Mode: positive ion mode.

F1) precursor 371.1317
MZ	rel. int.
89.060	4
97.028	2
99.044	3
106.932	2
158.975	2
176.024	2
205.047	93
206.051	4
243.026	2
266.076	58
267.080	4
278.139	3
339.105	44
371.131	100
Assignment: No annotation. RT = 0.5 min

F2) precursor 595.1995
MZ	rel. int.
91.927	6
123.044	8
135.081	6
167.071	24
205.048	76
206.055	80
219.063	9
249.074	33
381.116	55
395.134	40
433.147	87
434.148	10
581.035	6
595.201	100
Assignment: Assigned ions: 433.147 C20H26NaO9+, 381.116 C16H22NaO9+, 205.048 C9H10NaO4+. Ion C26H36NaO14+, likely [M+Na]+ of C26H36O14; structure open. Class: Lignan glycosides. RT = 2.4 min.
Ranked candidates for C26H36O14 [M+Na]+: COc1cc(CO)cc(OC)c1OC(CO)C(O)c1cc(OC)c(OC2OC(CO)C(O)C(O)C2O)c(OC)c1 (in silico) (20%) | other (80%)

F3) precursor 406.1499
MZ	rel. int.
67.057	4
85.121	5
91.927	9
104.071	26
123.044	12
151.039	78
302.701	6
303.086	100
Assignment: Peaks explained: 303.086 C16H15O6+, 151.039 C8H7O3+. Ion C20H24NO8+, likely [M+H]+ of C20H23NO8; structure open. Class: Flavonoids. RT = 1.4 min.
Ranked candidates for C20H23NO8 [M+H]+: O=C(O)CCCNCc1c(O)cc(O)c2c1OC(c1ccc(O)c(O)c1)C(O)C2 (in silico) (20%) | other (80%)

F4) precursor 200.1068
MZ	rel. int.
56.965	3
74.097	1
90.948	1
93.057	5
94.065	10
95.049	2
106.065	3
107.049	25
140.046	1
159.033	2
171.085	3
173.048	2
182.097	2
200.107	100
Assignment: Main product ions: 107.049 C7H7O+, 106.065 C7H8N+, 94.065 C6H8N+. Ion C13H14NO+, likely [M+H]+ of C13H13NO; structure open. RT = 0.9 min

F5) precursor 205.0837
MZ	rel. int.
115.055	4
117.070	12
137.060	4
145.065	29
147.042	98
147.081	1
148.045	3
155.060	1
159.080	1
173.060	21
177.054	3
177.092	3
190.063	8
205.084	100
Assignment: Fragment formulas: 147.042 C7H8NaO2+, 145.065 C10H9O+. The ion is C10H14NaO3+. RT = 1.2 min.
Ranked candidates for C10H14O3 [M+Na]+: 2,2,6-trimethyl-7,7a-dihydro-3aH-1,3-benzodioxol-4-one, CC1=CC(=O)C2OC(C)(C)OC2C1 (8%) | 2,2-dimethyl-4,4a,8,8a-tetrahydro-1,3-benzodioxin-5-one, CC1(C)OCC2C(=O)C=CCC2O1 (5%) | 2,2,3a-trimethyl-4,7a-dihydro-1,3-benzodioxol-5-one, CC1(C)OC2C=CC(=O)CC2(C)O1 (4%) | 2,2,7a-trimethyl-3a,4-dihydro-1,3-benzodioxol-5-one, CC1(C)OC2CC(=O)C=CC2(C)O1 (4%) | other (79%)

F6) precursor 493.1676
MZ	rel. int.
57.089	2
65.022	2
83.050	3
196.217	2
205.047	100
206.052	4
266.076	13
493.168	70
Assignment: Ion C22H30NaO11+, likely [M+Na]+ of C22H30O11; structure open. RT = 2.3 min.
Ranked candidates for C22H30O11 [M+Na]+: COc1cc(C(O)C(CO)Oc2c(OC)cc(C(O)C(O)CO)cc2OC)cc(OC)c1O (in silico) (18%) | other (82%)

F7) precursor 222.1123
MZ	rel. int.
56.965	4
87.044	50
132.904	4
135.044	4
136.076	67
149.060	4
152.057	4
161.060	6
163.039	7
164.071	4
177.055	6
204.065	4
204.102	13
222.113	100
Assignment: Assigned ions: 204.102 C12H14NO2+, 136.076 C8H10NO+, 87.044 C4H7O2+. The ion is C12H16NO3+. RT = 0.4 min

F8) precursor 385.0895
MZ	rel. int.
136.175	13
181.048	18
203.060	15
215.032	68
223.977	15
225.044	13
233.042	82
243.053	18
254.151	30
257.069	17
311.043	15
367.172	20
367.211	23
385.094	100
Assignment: No confident match or formula. RT = 2.0 min

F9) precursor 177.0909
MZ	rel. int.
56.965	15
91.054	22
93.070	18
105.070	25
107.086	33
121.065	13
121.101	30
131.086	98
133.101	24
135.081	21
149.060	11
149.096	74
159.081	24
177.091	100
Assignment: Assigned ions: 149.096 C10H13O+, 131.086 C10H11+, 107.086 C8H11+. The ion is C11H13O2+. RT = 1.2 min

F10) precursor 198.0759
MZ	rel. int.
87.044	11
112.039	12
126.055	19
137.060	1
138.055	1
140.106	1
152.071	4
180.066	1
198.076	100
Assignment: Fragment formulas: 126.055 C6H8NO2+, 112.039 C5H6NO2+. The ion is C9H12NO4+. RT = 0.4 min

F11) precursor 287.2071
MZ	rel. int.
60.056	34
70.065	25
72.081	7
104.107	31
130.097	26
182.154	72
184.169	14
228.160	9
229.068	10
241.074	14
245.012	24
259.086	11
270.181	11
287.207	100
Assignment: Ion C13H27N4O3+, likely [M+H]+ of C13H26N4O3; structure open. Class: Carboxylic acids and derivatives. RT = 1.2 min

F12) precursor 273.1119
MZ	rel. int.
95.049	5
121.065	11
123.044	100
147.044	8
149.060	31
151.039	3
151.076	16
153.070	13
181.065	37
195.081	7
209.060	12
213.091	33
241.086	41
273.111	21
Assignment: Peaks explained: 241.086 C15H13O3+, 181.065 C13H9O+, 123.044 C7H7O2+. Ion C16H17O4+, likely [M+H]+ of C16H16O4; structure open. Class: Stilbenes. RT = 1.8 min.
Ranked candidates for C16H16O4 [M+H]+: 3,3'-dimethoxystilbene-4,4'-diol, COc1cc(C=Cc2ccc(O)c(OC)c2)ccc1O (30%) | COc1ccc(C=Cc2ccc(OC)c(O)c2)cc1O (7%) | COc1cc(C=Cc2cccc(OC)c2O)ccc1O (6%) | other (57%)

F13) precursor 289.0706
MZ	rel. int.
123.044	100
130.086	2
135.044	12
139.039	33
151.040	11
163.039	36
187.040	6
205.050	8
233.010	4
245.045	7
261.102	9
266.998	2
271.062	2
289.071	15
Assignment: Fragment formulas: 163.039 C9H7O3+, 139.039 C7H7O3+, 123.044 C7H7O2+. Ion C15H13O6+, likely [M+H]+ of C15H12O6; structure open. RT = 1.7 min.
Ranked candidates: O=C1Cc2c(O)cc(O)cc2OC1c1ccc(O)c(O)c1 as [M+H]+ (11%) | Leucocyanidin, Oc1cc(O)c2c(c1)OC(c1ccc(O)c(O)c1)C(O)C2O as [M+H-H2O]+ (6%) | other (83%)

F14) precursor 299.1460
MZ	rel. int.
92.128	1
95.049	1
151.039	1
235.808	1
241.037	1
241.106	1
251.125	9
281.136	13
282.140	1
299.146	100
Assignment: Peaks explained: 281.136 C13H22NaO5+, 251.125 C12H20NaO4+, 151.039 C8H7O3+, 95.049 C6H7O+. Ion C13H24NaO6+, likely [M+Na]+ of C13H24O6; structure open. RT = 1.8 min

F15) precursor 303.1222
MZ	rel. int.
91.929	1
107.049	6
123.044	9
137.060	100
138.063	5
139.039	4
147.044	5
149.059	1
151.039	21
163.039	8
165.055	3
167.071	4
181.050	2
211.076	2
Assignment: Fragment formulas: 151.039 C8H7O3+, 137.060 C8H9O2+. Ion C17H19O5+, likely [M+H]+ of C17H18O5; structure open. RT = 1.9 min

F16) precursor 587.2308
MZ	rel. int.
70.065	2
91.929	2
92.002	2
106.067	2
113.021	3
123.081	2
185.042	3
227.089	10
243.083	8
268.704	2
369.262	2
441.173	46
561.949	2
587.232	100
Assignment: Fragment formulas: 441.173 C19H30NaO10+, 227.089 C9H16NaO5+. Ion C25H40NaO14+, likely [M+Na]+ of C25H40O14; structure open. RT = 2.4 min

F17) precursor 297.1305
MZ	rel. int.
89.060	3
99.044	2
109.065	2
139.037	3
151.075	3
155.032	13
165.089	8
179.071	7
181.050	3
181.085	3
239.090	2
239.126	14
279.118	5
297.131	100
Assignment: The ion is C13H22NaO6+. This ion alone may not settle the call. RT = 2.3 min

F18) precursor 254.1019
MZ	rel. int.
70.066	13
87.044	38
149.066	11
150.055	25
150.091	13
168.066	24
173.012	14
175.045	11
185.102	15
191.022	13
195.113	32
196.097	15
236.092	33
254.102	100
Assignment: Fragment formulas: 236.092 C12H14NO4+, 196.097 C10H14NO3+, 168.066 C8H10NO3+, 150.091 C9H12NO+, 150.055 C8H8NO2+, 87.044 C4H7O2+. The ion is C12H16NO5+. RT = 0.4 min

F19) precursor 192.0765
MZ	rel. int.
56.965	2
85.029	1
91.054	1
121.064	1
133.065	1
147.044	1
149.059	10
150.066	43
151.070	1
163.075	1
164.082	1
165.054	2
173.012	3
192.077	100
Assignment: The ion is C9H10N3O2+. RT = 0.4 min

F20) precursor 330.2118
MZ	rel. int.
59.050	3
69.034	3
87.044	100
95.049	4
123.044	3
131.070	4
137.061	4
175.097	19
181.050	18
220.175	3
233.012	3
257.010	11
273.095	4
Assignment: Unassigned. RT = 2.1 min

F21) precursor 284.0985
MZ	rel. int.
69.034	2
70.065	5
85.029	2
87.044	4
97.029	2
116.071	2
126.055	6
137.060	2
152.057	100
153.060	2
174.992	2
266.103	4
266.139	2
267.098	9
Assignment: Assigned ions: 152.057 C5H6N5O+, 126.055 C6H8NO2+, 87.044 C4H7O2+, 70.065 C4H8N+. Ion C10H14N5O5+, likely [M+H]+ of C10H13N5O5; structure open. RT = 0.4 min.
Ranked candidates for C10H13N5O5 [M+H]+: Crotonoside, Nc1nc(O)nc2c1ncn2C1OC(CO)C(O)C1O (10%) | Guanosine, Nc1nc2c(ncn2C2OC(CO)C(O)C2O)c(=O)[nH]1 (5%) | other (85%)

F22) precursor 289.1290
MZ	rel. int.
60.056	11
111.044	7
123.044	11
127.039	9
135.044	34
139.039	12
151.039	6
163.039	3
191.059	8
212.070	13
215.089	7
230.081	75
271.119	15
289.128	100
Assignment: Main product ions: 271.119 C14H15N4O2+, 230.081 C13H12NO3+, 212.070 C13H10NO2+, 135.044 C8H7O2+. Ion C14H17N4O3+, likely [M+H]+ of C14H16N4O3; structure open. RT = 0.6 min

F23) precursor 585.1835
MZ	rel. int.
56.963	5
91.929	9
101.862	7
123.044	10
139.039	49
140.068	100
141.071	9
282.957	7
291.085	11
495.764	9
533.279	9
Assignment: Unassigned. RT = 1.4 min

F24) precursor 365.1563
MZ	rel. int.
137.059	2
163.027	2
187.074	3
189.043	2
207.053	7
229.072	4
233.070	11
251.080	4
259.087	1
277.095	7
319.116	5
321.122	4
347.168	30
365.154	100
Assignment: Not annotated. RT = 2.2 min

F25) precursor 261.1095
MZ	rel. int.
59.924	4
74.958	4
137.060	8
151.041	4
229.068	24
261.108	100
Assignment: No confident match or formula. RT = 0.7 min

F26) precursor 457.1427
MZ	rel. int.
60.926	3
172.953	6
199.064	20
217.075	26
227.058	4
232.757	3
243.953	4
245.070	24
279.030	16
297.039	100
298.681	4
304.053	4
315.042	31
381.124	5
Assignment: Not annotated. RT = 0.9 min

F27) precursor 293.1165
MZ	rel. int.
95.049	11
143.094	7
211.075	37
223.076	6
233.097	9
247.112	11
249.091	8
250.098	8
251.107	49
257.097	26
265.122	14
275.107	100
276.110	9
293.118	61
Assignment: Assigned ions: 275.107 C19H15O2+, 257.097 C19H13O+, 251.107 C17H15O2+, 211.075 C14H11O2+. The ion is C19H17O3+. RT = 2.3 min.
Ranked candidates for C19H16O3 [M+H]+: O=C1C=CC=Cc2ccc(O)c(c2)-c2cc(ccc2O)CC1 (in silico) (13%) | O=C1C=CC=CCc2ccc(O)c(c2)-c2cc(ccc2O)C1 (in silico) (4%) | other (83%)

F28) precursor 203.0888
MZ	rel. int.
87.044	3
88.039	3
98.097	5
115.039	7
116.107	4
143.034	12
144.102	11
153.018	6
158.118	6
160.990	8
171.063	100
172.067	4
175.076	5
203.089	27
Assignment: Peaks explained: 171.063 C6H12NaO4+, 115.039 C5H7O3+. Ion C7H16NaO5+, likely [M+Na]+ of C7H16O5; structure open. RT = 0.4 min.
Ranked candidates for C7H16O5 [M+Na]+: COC(CC(O)C(O)CO)OC (in silico) (7%) | COC(OC)C(O)C(O)C(C)O (in silico) (4%) | other (89%)

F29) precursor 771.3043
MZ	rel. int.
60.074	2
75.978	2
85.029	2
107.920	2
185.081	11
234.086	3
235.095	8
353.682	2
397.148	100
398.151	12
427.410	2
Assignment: The ion is C34H52NaO18+. RT = 2.1 min

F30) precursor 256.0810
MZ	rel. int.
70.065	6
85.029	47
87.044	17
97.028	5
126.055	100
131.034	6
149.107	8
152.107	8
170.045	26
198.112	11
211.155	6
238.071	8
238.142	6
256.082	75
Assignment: Main product ions: 126.055 C6H8NO2+, 85.029 C4H5O2+. The ion is C11H14NO6+. RT = 0.4 min.
Ranked candidates for C11H13NO6 [M+H]+: 2-(3-hydroxy-2-methyl-4-oxo-1-pyridinyl)pentanedioic acid, Cc1c(O)c(=O)ccn1C(CCC(=O)O)C(=O)O (12%) | other (88%)

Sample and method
Mass spectrometer: Q Exactive
Study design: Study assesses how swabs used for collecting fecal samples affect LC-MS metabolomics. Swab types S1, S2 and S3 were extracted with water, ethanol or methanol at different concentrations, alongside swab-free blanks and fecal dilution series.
Run type: blank
Method: C18 RP-UHPLC Q Exactive positive
Study: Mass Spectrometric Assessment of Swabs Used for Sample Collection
